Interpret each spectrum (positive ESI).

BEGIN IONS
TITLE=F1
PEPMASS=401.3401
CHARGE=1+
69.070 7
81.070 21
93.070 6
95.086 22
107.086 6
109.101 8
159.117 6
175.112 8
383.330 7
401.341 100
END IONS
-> [M+H]+, C27H44O2, CC(C)CCCC(C)C1CCC2C3C(=O)C=C4CC(O)CCC4(C)C3CCC12C, 7-Oxocholesterol [level 2]. (Lipids and lipid-like molecules > Steroids and steroid derivatives). Elutes at 3.4 min.
Annotated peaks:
69.070 C5H9+
81.070 C6H9+
93.070 C7H9+
95.086 C7H11+
107.086 C8H11+
109.101 C8H13+
159.117 C12H15+
175.112 C12H15O+
383.330 C27H43O+ (H2O lost)
401.341 C27H45O2+ (precursor)

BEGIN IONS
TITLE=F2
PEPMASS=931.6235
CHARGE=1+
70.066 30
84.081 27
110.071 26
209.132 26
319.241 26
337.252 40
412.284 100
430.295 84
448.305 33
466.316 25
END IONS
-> The ion is C52H87N2O12+. Class: Steroids and steroid derivatives. Elutes at 2.6 min.
Annotated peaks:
70.066 C4H8N+
84.081 C5H10N+
209.132 C16H17+
319.241 C24H31+
337.252 C24H33O+
412.284 C26H38NO3+
430.295 C26H40NO4+
448.305 C26H42NO5+
466.316 C26H44NO6+

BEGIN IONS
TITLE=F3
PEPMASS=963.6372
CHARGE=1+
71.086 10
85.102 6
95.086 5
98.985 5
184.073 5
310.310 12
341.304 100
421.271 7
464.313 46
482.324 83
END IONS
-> The ion is C46H97N2O14P2+. Class: Glycerophospholipids. Elutes at 3.0 min.
Annotated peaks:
71.086 C5H11+
85.102 C6H13+
95.086 C7H11+
98.985 H4O4P+
184.073 C5H15NO4P+
310.310 C20H40NO+
341.304 C21H41O3+
464.313 C23H47NO6P+

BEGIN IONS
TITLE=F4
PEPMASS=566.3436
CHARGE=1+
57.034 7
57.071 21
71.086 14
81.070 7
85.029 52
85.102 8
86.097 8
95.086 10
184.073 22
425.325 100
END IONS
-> The ion is C27H53NO9P+. Class: Glycerophospholipids. Elutes at 3.1 min.
Annotated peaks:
57.034 C3H5O+
57.071 C4H9+
71.086 C5H11+
81.070 C6H9+
85.029 C4H5O2+
85.102 C6H13+
86.097 C5H12N+
95.086 C7H11+
184.073 C5H15NO4P+
425.325 C25H45O5+

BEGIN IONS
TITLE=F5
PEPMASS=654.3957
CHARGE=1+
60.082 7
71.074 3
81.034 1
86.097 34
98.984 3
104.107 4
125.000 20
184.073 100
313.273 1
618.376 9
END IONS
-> The ion is C31H61NO11P+. This ion alone may not settle the call. Elutes at 2.9 min.
Annotated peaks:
60.082 C3H10N+
86.097 C5H12N+
104.107 C5H14NO+
125.000 C2H6O4P+
184.073 C5H15NO4P+
618.376 C31H57NO9P+ (2 H2O lost)

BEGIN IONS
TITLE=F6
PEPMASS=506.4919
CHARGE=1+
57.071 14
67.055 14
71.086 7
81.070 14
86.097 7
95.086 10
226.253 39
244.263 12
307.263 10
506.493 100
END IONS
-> Ion C33H64NO2+, likely [M+H]+ of C33H63NO2; structure open. Class: Fatty Acyls. Elutes at 3.5 min.
Annotated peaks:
57.071 C4H9+
67.055 C5H7+
71.086 C5H11+
81.070 C6H9+
86.097 C5H12N+
95.086 C7H11+
226.253 C15H32N+
244.263 C15H34NO+
307.263 C20H35O2+
506.493 C33H64NO2+ (precursor)

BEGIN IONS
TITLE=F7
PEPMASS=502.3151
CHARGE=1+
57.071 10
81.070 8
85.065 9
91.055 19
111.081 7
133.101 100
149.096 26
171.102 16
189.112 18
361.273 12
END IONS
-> C29H40O6, [M+NH4]+: CCCc1ccc(C2OC(C(O)CO)C3OC(c4ccc(CCC)cc4)OC(CCC)C3O2)cc1 or an isomer (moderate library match). Elutes at 3.2 min.
Annotated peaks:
85.065 C5H9O+
91.055 C7H7+
133.101 C10H13+
149.096 C10H13O+
171.102 C9H15O3+
189.112 C9H17O4+

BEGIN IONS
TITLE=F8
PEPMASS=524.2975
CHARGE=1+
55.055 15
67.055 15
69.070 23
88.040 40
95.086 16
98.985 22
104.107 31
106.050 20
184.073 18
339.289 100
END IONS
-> Lipid LPS 18:1 (C24H46NO9P, [M+H]+); chains and positions are not fixed. Elutes at 2.8 min.
Annotated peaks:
55.055 C4H7+
67.055 C5H7+
69.070 C5H9+
88.040 C3H6NO2+
95.086 C7H11+
98.985 H4O4P+
104.107 C5H14NO+
106.050 C3H8NO3+
184.073 C5H15NO4P+
339.289 C21H39O3+

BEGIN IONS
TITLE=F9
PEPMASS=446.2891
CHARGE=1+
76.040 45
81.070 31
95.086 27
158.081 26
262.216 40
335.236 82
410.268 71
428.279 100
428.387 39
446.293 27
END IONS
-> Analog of glycodeoxycholic acid (CC(CCC(=O)NCC(=O)O)C1CCC2C3CCC4CC(O)CCC4(C)C3CC(O)C12C); mass difference -4.0313, -H4. (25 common, 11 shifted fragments) Likely C26H39NO5, observed as [M+H]+. The link is tentative. Elutes at 2.6 min.
Annotated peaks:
76.040 C2H6NO2+
81.070 C6H9+
95.086 C7H11+
158.081 C7H12NO3+
335.236 C24H31O+
410.268 C26H36NO3+ (2 H2O lost)
428.279 C26H38NO4+ (H2O lost)
446.293 C26H40NO5+ (precursor)

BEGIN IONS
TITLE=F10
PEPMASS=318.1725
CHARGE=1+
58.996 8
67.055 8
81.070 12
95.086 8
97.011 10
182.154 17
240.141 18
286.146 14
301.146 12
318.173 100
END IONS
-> Ion C15H28NO4S+, likely [M+H]+ of C15H27NO4S; structure open. Class: Carboxylic acids and derivatives. Elutes at 2.6 min.
Candidates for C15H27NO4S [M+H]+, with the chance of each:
COC(=O)CCCCCCCCCC1NC(C(=O)O)CS1 (in silico) 0.19
O=C(O)CCCCCCCCCCC1NC(C(=O)O)CS1 (in silico) 0.03
none of these 0.78
Annotated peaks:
58.996 C2H3S+
67.055 C5H7+
81.070 C6H9+
95.086 C7H11+
97.011 C5H5S+
182.154 C11H20NO+
240.141 C13H22NOS+ (C2H6O3 lost)
286.146 C14H24NO3S+ (CH4O lost)
301.146 C15H25O4S+ (NH3 lost)
318.173 C15H28NO4S+ (precursor)

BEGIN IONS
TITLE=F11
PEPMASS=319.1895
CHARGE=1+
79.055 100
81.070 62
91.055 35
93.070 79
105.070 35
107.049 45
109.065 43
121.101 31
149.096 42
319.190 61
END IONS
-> The ion is C19H27O4+. Elutes at 2.8 min.
Annotated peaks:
79.055 C6H7+
81.070 C6H9+
91.055 C7H7+
93.070 C7H9+
105.070 C8H9+
107.049 C7H7O+
109.065 C7H9O+
121.101 C9H13+
149.096 C10H13O+
319.190 C19H27O4+ (precursor)

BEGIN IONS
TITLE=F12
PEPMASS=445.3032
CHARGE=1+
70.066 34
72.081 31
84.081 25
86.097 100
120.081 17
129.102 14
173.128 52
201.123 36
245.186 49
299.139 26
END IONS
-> Ion C21H41N4O6+, likely [M+H]+ of C21H40N4O6; structure open. Elutes at 2.3 min.
Annotated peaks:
70.066 C4H8N+
72.081 C4H10N+
84.081 C5H10N+
86.097 C5H12N+
120.081 C8H10N+
129.102 C6H13N2O+
173.128 C8H17N2O2+
201.123 C9H17N2O3+
245.186 C12H25N2O3+
299.139 C14H21NO6+•

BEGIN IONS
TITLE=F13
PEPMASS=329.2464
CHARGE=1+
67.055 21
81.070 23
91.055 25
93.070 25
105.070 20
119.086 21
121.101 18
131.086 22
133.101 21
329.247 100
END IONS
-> The ion is C22H33O2+. Class: Fatty Acyls. Elutes at 3.2 min.
Annotated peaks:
67.055 C5H7+
81.070 C6H9+
91.055 C7H7+
93.070 C7H9+
105.070 C8H9+
119.086 C9H11+
121.101 C9H13+
131.086 C10H11+
133.101 C10H13+
329.247 C22H33O2+ (precursor)

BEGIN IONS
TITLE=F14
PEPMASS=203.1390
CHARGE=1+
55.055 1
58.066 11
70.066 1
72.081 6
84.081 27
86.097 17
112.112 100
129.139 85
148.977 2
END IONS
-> The ion is C9H19N2O3+. Elutes at 1.4 min.
Annotated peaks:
58.066 C3H8N+
72.081 C4H10N+
84.081 C5H10N+
86.097 C5H12N+
112.112 C7H14N+ (C2H5NO3 lost)
129.139 C7H17N2+ (C2H2O3 lost)

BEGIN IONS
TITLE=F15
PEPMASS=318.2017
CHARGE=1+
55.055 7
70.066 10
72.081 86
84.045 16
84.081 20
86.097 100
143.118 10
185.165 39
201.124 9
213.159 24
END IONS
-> Ion C14H28N3O5+, likely [M+H]+ of C14H27N3O5; structure open. Class: Polypeptides. Elutes at 1.5 min.
Candidates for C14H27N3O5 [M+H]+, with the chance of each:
Val-Ile-Ser, CCC(C)C(NC(=O)C(N)C(C)C)C(=O)NC(CO)C(=O)O 0.13
Val-Leu-Ser, CC(C)CC(NC(=O)C(N)C(C)C)C(=O)NC(CO)C(=O)O 0.06
Ile-Val-Ser, CCC(C)C(N)C(=O)NC(C(=O)NC(CO)C(=O)O)C(C)C 0.06
Leu-Val-Ser, CC(C)CC(N)C(=O)NC(C(=O)NC(CO)C(=O)O)C(C)C 0.03
none of these 0.72
Annotated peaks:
55.055 C4H7+
70.066 C4H8N+
72.081 C4H10N+
84.045 C4H6NO+
84.081 C5H10N+
86.097 C5H12N+
143.118 C7H15N2O+
185.165 C10H21N2O+
201.124 C9H17N2O3+

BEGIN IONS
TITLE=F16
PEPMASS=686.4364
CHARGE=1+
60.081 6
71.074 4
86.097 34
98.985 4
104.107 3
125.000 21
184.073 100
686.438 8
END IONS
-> The ion is C34H66NNaO9P+. Class: Glycerophospholipids. This ion alone may not settle the call. Elutes at 3.1 min.
Annotated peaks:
60.081 C3H10N+
86.097 C5H12N+
686.438 C34H66NNaO9P+ (precursor)

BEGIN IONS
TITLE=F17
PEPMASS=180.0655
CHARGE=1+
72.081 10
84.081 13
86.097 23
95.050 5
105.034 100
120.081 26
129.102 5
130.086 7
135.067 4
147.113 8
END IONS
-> Ion C9H10NO3+, likely [M+H]+ of C9H9NO3; structure open. Class: Benzene and substituted derivatives. Elutes at 1.9 min.
Candidates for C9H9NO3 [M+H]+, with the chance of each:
Hippuric acid, O=C(O)CNC(=O)c1ccccc1 0.42
none of these 0.58
Annotated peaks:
95.050 C6H7O+ (C3H3NO2 lost)
105.034 C7H5O+ (C2H5NO2 lost)

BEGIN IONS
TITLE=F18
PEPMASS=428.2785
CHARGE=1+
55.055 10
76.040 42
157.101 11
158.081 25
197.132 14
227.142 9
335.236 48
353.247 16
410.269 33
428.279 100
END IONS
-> The ion is C26H38NO4+. May be an in-source fragment. Elutes at 2.6 min.
Annotated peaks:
55.055 C4H7+
76.040 C2H6NO2+
157.101 C12H13+
158.081 C7H12NO3+
197.132 C15H17+
335.236 C24H31O+ (C2H7NO3 lost)
410.269 C26H36NO3+ (H2O lost)
428.279 C26H38NO4+ (precursor)

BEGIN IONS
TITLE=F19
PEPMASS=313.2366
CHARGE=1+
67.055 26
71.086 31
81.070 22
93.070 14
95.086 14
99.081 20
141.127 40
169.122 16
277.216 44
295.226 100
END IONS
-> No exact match. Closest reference: FA 18:2;O ([M+H]+ 297.2424), shifted by +15.9949 (+O). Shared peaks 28, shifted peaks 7. Formula C18H32O4, [M+H]+. The formula is firmer than the structure. Elutes at 2.7 min.
Annotated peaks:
67.055 C5H7+
71.086 C5H11+
81.070 C6H9+
93.070 C7H9+
95.086 C7H11+
99.081 C6H11O+
169.122 C10H17O2+
277.216 C18H29O2+ (2 H2O lost)
295.226 C18H31O3+ (H2O lost)

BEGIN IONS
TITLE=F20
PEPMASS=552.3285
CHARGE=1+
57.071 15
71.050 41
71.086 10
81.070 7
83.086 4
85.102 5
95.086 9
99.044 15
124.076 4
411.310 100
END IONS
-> The ion is C26H51NO9P+. Class: Glycerophospholipids. Elutes at 3.0 min.
Annotated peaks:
57.071 C4H9+
71.050 C4H7O+
71.086 C5H11+
81.070 C6H9+
83.086 C6H11+
85.102 C6H13+
95.086 C7H11+
99.044 C5H7O2+
124.076 C7H10NO+
411.310 C24H43O5+

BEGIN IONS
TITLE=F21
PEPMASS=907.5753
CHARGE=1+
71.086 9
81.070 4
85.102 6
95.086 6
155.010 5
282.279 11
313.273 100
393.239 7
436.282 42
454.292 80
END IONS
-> The ion is C42H89N2O14P2+. Class: Glycerophospholipids. Elutes at 2.9 min.
Annotated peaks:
71.086 C5H11+
85.102 C6H13+
95.086 C7H11+
155.010 C3H8O5P+
282.279 C18H36NO+
313.273 C19H37O3+
436.282 C21H43NO6P+

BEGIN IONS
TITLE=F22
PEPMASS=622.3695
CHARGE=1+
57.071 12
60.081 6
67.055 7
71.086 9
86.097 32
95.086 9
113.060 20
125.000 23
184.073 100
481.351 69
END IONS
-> The ion is C30H57NO10P+. Class: Glycerophospholipids. Elutes at 3.2 min.
Annotated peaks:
57.071 C4H9+
60.081 C3H10N+
67.055 C5H7+
71.086 C5H11+
86.097 C5H12N+
95.086 C7H11+
113.060 C6H9O2+
125.000 C2H6O4P+
184.073 C5H15NO4P+
481.351 C28H49O6+

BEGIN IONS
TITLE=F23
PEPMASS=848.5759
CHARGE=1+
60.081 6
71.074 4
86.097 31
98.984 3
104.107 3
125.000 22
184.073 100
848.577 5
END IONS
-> Ion C48H83NO9P+, likely [M+H]+ of C48H82NO9P; structure open. Class: Glycerophospholipids. Elutes at 3.6 min.
Annotated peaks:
60.081 C3H10N+
86.097 C5H12N+
125.000 C2H6O4P+
184.073 C5H15NO4P+
848.577 C48H83NO9P+ (precursor)

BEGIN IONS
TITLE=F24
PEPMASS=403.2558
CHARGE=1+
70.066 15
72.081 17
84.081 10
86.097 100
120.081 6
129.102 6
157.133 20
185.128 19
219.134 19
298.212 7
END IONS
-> Ion C18H35N4O6+, likely [M+H]+ of C18H34N4O6; structure open. Elutes at 2.2 min.
Annotated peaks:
70.066 C4H8N+
72.081 C4H10N+
84.081 C5H10N+
86.097 C5H12N+
120.081 C8H10N+
129.102 C6H13N2O+
157.133 C8H17N2O+
185.128 C9H17N2O2+
219.134 C9H19N2O4+
298.212 C15H28N3O3+

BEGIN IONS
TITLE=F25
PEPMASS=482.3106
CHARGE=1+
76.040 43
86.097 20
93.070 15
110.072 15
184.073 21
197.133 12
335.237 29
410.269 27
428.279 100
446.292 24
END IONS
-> Ion C26H44NO7+, likely [M+H]+ of C26H43NO7; structure open. Class: Steroids and steroid derivatives. Elutes at 2.5 min.
Annotated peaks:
76.040 C2H6NO2+
86.097 C5H12N+
93.070 C7H9+
184.073 C9H12O4+•
197.133 C15H17+
335.237 C24H31O+
410.269 C26H36NO3+ (H8O4 lost)
446.292 C26H40NO5+ (2 H2O lost)

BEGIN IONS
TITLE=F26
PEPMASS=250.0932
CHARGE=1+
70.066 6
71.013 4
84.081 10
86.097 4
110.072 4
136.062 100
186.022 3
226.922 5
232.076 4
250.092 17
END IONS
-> Tentative composition C10H12N5O3+. This ion alone may not settle the call. Elutes at 1.4 min.
Annotated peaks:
70.066 C4H8N+
110.072 C5H8N3+
136.062 C5H6N5+
250.092 C10H12N5O3+ (precursor)

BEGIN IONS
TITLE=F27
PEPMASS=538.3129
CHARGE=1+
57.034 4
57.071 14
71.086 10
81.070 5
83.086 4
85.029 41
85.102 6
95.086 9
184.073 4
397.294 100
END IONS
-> The ion is C25H49NO9P+. Class: Glycerophospholipids. Elutes at 3.0 min.
Annotated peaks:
57.034 C3H5O+
57.071 C4H9+
71.086 C5H11+
81.070 C6H9+
83.086 C6H11+
85.029 C4H5O2+
85.102 C6H13+
95.086 C7H11+
184.073 C5H15NO4P+
397.294 C23H41O5+

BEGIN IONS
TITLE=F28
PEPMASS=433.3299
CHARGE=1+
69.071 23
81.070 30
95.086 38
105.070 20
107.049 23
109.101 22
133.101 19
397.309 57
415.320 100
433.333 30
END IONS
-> Level 3: related to the [M+H-H2O]+ ion of cholestan-6-oxo-3,5-diol (LMST01010126), CC(C)CCCC(C)C1CCC2C3CC(=O)C4(O)CC(O)CCC4(C)C3CCC12C, with +O2 (+31.9898 Da). 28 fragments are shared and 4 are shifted. Ion formula C27H45O4+. The scaffold is a hypothesis. Elutes at 3.2 min.
Annotated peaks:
69.071 C5H9+
81.070 C6H9+
95.086 C7H11+
105.070 C8H9+
109.101 C8H13+
133.101 C10H13+
397.309 C27H41O2+ (2 H2O lost)
415.320 C27H43O3+ (H2O lost)
433.333 C27H45O4+ (precursor)

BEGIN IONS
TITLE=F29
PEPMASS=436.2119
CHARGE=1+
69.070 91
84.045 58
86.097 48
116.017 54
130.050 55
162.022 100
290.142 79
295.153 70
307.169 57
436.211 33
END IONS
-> Ion C18H34N3O7S+, likely [M+H]+ of C18H33N3O7S; structure open. Class: Carboxylic acids and derivatives. Elutes at 2.4 min.
Annotated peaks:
69.070 C5H9+
84.045 C4H6NO+
86.097 C5H12N+
116.017 C4H6NOS+
130.050 C5H8NO3+
162.022 C5H8NO3S+
290.142 C13H24NO4S+
295.153 C16H23O5+
307.169 C13H27N2O4S+
436.211 C18H34N3O7S+ (precursor)

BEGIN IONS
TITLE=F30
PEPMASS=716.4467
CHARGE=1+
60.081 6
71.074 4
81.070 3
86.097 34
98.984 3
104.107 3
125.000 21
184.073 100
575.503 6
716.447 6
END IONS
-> The ion is C35H68NNaO10P+. This ion alone may not settle the call. Elutes at 3.1 min.
Annotated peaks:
60.081 C3H10N+
86.097 C5H12N+
716.447 C35H68NNaO10P+ (precursor)

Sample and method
Organism: Golden Syrian hamster
MS platform: Q Exactive Plus
Treatment: no antibiotics
Method: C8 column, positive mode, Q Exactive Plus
Material: liver
Health: infected with Leishmania donovani
Data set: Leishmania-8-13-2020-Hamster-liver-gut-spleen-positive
